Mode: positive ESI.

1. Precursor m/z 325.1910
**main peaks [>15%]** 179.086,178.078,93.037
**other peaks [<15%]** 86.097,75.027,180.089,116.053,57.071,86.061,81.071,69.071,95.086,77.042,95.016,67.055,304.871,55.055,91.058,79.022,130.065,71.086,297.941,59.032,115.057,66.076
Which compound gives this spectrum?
The ion is C20H25N2O2+. Class: Fluorenes. It comes off at 902 s. CE 55.
Peak formulas, by exact mass: 57.071: C4H9+; 86.097: C5H12N+; 178.078: C14H10+•; 179.086: C14H11+

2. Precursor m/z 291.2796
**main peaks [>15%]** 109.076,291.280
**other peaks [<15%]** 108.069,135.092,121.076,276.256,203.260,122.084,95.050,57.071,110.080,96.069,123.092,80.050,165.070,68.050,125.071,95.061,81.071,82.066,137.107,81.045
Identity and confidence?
The ion is C19H35N2+. It comes off at 902 s. CE 55.
Peak formulas, by exact mass: 108.069: C6H8N2+•; 109.076: C6H9N2+; 121.076: C7H9N2+; 135.092: C8H11N2+; 291.280: precursor

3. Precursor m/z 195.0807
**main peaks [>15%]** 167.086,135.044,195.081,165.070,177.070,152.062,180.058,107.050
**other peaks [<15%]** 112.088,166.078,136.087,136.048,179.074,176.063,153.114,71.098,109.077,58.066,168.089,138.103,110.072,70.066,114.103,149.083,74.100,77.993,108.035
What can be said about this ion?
The ion is C14H11O+. It comes off at 902 s. CE 55.
Peak formulas, by exact mass: 107.050: C7H7O+ (C7H4 lost); 152.062: C12H8+•; 165.070: C13H9+ (CH2O lost); 166.078: C13H10+•; 167.086: C13H11+ (CO lost); 177.070: C14H9+ (H2O lost); 180.058: C13H8O+•; 195.081: precursor

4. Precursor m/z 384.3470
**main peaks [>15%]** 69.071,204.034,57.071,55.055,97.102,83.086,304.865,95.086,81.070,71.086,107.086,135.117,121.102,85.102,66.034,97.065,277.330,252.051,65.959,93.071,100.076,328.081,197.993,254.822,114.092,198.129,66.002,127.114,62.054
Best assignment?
The ion is C23H46NO3+. It comes off at 904 s. CE 55.
Peak formulas, by exact mass: 55.055: C4H7+; 57.071: C4H9+; 66.034: C4H4N+; 69.071: C5H9+; 71.086: C5H11+; 81.070: C6H9+; 83.086: C6H11+; 85.102: C6H13+; 93.071: C7H9+; 95.086: C7H11+; 97.065: C6H9O+; 97.102: C7H13+; 100.076: C5H10NO+; 107.086: C8H11+; 114.092: C6H12NO+; 121.102: C9H13+; 135.117: C10H15+

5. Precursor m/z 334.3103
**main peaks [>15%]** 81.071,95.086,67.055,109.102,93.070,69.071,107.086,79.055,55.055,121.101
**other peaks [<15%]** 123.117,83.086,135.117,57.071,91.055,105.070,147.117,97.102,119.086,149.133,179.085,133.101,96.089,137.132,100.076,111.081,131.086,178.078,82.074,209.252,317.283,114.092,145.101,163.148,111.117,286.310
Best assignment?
The ion is C22H40NO+. Class: Fatty Acyls. It comes off at 904 s. CE 55.
Peak formulas, by exact mass: 55.055: C4H7+; 57.071: C4H9+; 67.055: C5H7+; 69.071: C5H9+; 79.055: C6H7+; 81.071: C6H9+; 83.086: C6H11+; 91.055: C7H7+; 93.070: C7H9+; 95.086: C7H11+; 97.102: C7H13+; 105.070: C8H9+; 107.086: C8H11+; 109.102: C8H13+; 119.086: C9H11+; 121.101: C9H13+; 123.117: C9H15+; 133.101: C10H13+; 135.117: C10H15+; 147.117: C11H15+; 149.133: C11H17+

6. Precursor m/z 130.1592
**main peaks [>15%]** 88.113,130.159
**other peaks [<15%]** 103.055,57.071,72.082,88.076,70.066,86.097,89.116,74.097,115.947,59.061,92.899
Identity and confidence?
The ion is C8H20N+. Class: Organonitrogen compounds. Possibly formed in the source. It comes off at 904 s. CE 55.
Peak formulas, by exact mass: 57.071: C4H9+ (C4H11N lost); 72.082: C4H10N+ (C4H10 lost); 86.097: C5H12N+ (C3H8 lost); 88.113: C5H14N+ (C3H6 lost); 130.159: precursor

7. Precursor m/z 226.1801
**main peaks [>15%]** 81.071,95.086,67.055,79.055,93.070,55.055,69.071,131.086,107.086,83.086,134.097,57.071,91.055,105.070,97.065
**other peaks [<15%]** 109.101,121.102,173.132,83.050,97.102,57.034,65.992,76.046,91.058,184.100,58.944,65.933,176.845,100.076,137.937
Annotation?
The ion is C13H24NO2+. It comes off at 905 s. CE 55.
Peak formulas, by exact mass: 55.055: C4H7+; 57.034: C3H5O+; 57.071: C4H9+; 67.055: C5H7+; 69.071: C5H9+; 79.055: C6H7+; 81.071: C6H9+; 83.050: C5H7O+; 83.086: C6H11+; 91.055: C7H7+; 93.070: C7H9+; 95.086: C7H11+; 97.065: C6H9O+; 97.102: C7H13+; 100.076: C5H10NO+; 105.070: C8H9+; 107.086: C8H11+; 109.101: C8H13+; 121.102: C9H13+; 131.086: C10H11+ (C3H13NO2 lost); 173.132: C13H17+ (2 H2O + NH3 lost)

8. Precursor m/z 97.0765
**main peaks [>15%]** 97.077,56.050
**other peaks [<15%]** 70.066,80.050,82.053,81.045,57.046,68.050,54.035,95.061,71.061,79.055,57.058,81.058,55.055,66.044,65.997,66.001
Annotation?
The ion is C5H9N2+. It comes off at 905 s. CE 55.
Peak formulas, by exact mass: 54.035: C3H4N+ (C2H5N lost); 55.055: C4H7+ (CH2N2 lost); 56.050: C3H6N+ (C2H3N lost); 57.046: C2H5N2+ (C3H4 lost); 68.050: C4H6N+ (CH3N lost); 70.066: C4H8N+ (HCN lost); 71.061: C3H7N2+ (C2H2 lost); 80.050: C5H6N+ (NH3 lost); 81.045: C4H5N2+ (CH4 lost); 97.077: precursor

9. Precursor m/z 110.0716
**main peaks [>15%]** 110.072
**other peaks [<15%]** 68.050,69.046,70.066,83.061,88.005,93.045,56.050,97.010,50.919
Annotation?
The ion is C5H8N3+. It comes off at 905 s. CE 55.
Peak formulas, by exact mass: 56.050: C3H6N+ (C2H2N2 lost); 68.050: C4H6N+ (CH2N2 lost); 69.046: C3H5N2+ (C2H3N lost); 70.066: C4H8N+ (CN2 lost); 83.061: C4H7N2+ (HCN lost); 93.045: C5H5N2+ (NH3 lost); 110.072: precursor

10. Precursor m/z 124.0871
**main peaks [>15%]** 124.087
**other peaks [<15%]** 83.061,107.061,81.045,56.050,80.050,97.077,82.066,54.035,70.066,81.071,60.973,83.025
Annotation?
The ion is C6H10N3+. It comes off at 906 s. CE 55.
Peak formulas, by exact mass: 54.035: C3H4N+ (C3H6N2 lost); 56.050: C3H6N+ (C3H4N2 lost); 70.066: C4H8N+ (C2H2N2 lost); 80.050: C5H6N+ (CH4N2 lost); 81.045: C4H5N2+ (C2H5N lost); 82.066: C5H8N+ (CH2N2 lost); 83.061: C4H7N2+ (C2H3N lost); 97.077: C5H9N2+ (HCN lost); 107.061: C6H7N2+ (NH3 lost); 124.087: precursor

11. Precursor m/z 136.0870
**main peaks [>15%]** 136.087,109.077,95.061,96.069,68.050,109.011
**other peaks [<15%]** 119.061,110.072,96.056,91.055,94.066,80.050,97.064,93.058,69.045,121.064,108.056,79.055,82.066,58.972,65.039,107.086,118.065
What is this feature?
The ion is C7H10N3+. It comes off at 906 s. CE 55.
Peak formulas, by exact mass: 65.039: C5H5+ (C2H5N3 lost); 68.050: C4H6N+ (C3H4N2 lost); 69.045: C3H5N2+ (C4H5N lost); 79.055: C6H7+ (CH3N3 lost); 80.050: C5H6N+ (C2H4N2 lost); 82.066: C5H8N+ (C2H2N2 lost); 93.058: C6H7N+•; 94.066: C6H8N+ (CH2N2 lost); 95.061: C5H7N2+ (C2H3N lost); 96.056: C4H6N3+ (C3H4 lost); 108.056: C5H6N3+ (C2H4 lost); 109.077: C6H9N2+ (HCN lost); 110.072: C5H8N3+ (C2H2 lost); 119.061: C7H7N2+ (NH3 lost); 121.064: C6H7N3+•; 136.087: precursor

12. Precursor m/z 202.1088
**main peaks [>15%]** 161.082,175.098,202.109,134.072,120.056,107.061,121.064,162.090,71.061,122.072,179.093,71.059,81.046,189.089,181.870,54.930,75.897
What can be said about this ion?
The ion is C10H12N5+. It comes off at 906 s. CE 55.
Peak formulas, by exact mass: 71.061: C3H7N2+; 81.046: C4H5N2+; 107.061: C6H7N2+ (C4H5N3 lost); 120.056: C6H6N3+ (C4H6N2 lost); 121.064: C6H7N3+•; 122.072: C6H8N3+ (C4H4N2 lost); 134.072: C7H8N3+ (C3H4N2 lost); 161.082: C8H9N4+ (C2H3N lost); 162.090: C8H10N4+•; 175.098: C9H11N4+ (HCN lost); 202.109: precursor

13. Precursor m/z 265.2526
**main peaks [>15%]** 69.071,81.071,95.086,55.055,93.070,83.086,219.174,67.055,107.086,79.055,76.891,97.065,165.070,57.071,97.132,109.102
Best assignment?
The ion is C18H33O+. It comes off at 906 s. CE 55.
Peak formulas, by exact mass: 55.055: C4H7+; 57.071: C4H9+; 67.055: C5H7+; 69.071: C5H9+; 79.055: C6H7+; 81.071: C6H9+; 83.086: C6H11+; 93.070: C7H9+; 95.086: C7H11+; 97.065: C6H9O+; 107.086: C8H11+; 109.102: C8H13+

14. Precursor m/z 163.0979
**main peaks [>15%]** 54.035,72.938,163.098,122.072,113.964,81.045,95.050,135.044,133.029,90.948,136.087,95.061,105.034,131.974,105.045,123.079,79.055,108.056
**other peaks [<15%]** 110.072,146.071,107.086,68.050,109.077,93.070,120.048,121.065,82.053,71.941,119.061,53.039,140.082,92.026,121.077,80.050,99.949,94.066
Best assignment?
The ion is C8H11N4+. It comes off at 908 s. CE 55.
Peak formulas, by exact mass: 53.039: C4H5+; 54.035: C3H4N+; 68.050: C4H6N+ (C4H5N3 lost); 79.055: C6H7+ (C2H4N4 lost); 80.050: C5H6N+ (C3H5N3 lost); 81.045: C4H5N2+ (C4H6N2 lost); 94.066: C6H8N+ (C2H3N3 lost); 95.061: C5H7N2+ (C3H4N2 lost); 105.045: C6H5N2+ (C2H6N2 lost); 108.056: C5H6N3+ (C3H5N lost); 109.077: C6H9N2+ (C2H2N2 lost); 110.072: C5H8N3+ (C3H3N lost); 119.061: C7H7N2+ (CH4N2 lost); 121.065: C6H7N3+•; 121.077: C7H9N2+ (CH2N2 lost); 122.072: C6H8N3+ (C2H3N lost); 123.079: C6H9N3+•; 136.087: C7H10N3+ (HCN lost); 146.071: C8H8N3+ (NH3 lost); 163.098: precursor

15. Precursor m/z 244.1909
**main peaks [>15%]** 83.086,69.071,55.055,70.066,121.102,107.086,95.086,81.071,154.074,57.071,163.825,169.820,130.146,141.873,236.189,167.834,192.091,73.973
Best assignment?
The ion is C13H26NO3+. It comes off at 908 s. CE 55.
Peak formulas, by exact mass: 55.055: C4H7+; 57.071: C4H9+; 69.071: C5H9+; 70.066: C4H8N+; 81.071: C6H9+; 83.086: C6H11+; 95.086: C7H11+; 107.086: C8H11+; 121.102: C9H13+

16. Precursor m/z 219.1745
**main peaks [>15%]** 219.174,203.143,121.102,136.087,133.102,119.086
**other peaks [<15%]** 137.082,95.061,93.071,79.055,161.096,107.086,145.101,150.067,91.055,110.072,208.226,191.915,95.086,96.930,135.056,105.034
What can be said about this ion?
The ion is C15H23O+. It comes off at 908 s. CE 55.
Peak formulas, by exact mass: 79.055: C6H7+; 91.055: C7H7+; 93.071: C7H9+; 95.086: C7H11+; 105.034: C7H5O+; 107.086: C8H11+; 119.086: C9H11+; 121.102: C9H13+ (C6H10O lost); 133.102: C10H13+ (C5H10O lost); 145.101: C11H13+ (C4H10O lost); 161.096: C11H13O+ (C4H10 lost); 203.143: C14H19O+ (CH4 lost); 219.174: precursor

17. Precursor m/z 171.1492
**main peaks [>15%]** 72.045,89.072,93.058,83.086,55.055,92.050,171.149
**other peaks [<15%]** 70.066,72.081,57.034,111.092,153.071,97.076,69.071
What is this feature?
C9H19N2O+; most likely C9H18N2O as [M+H]+. No structure assigned. It comes off at 909 s. CE 55.
Possible structures for C9H18N2O [M+H]+ (probability): 18% 3-Cyclohexyl-1,1-dimethylurea, CN(C)C(=O)NC1CCCCC1; 82% none of these
Peak formulas, by exact mass: 55.055: C4H7+; 57.034: C3H5O+; 69.071: C5H9+; 70.066: C4H8N+; 72.045: C3H6NO+ (C6H13N lost); 72.081: C4H10N+ (C5H9NO lost); 83.086: C6H11+ (C3H8N2O lost); 89.072: C3H9N2O+ (C6H10 lost); 92.050: C6H6N+ (C3H13NO lost); 93.058: C6H7N+•; 97.076: C5H9N2+ (C4H10O lost); 111.092: C6H11N2+ (C3H8O lost); 171.149: precursor

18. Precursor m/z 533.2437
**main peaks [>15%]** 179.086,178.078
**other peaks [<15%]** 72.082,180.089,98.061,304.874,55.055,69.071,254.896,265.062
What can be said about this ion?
The ion is C34H33N2O4+. It comes off at 909 s. CE 55.
Peak formulas, by exact mass: 72.082: C4H10N+; 98.061: C5H8NO+; 178.078: C14H10+•; 179.086: C14H11+

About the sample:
Source: Bacteroides thetaiotaomicron
MS platform: Thermo Q-Exactive HF
Preparation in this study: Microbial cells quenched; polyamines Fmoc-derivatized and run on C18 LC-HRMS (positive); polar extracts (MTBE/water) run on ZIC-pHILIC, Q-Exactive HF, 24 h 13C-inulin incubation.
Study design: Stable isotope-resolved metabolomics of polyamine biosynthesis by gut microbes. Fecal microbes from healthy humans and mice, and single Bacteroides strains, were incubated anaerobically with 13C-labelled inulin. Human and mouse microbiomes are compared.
Treatment: 13C-labelled inulin tracer
Material: microbial cells
Method: Fmoc-derivatization-LC-HRMS
Strain: ATCC 29148
Time: 24 h
Data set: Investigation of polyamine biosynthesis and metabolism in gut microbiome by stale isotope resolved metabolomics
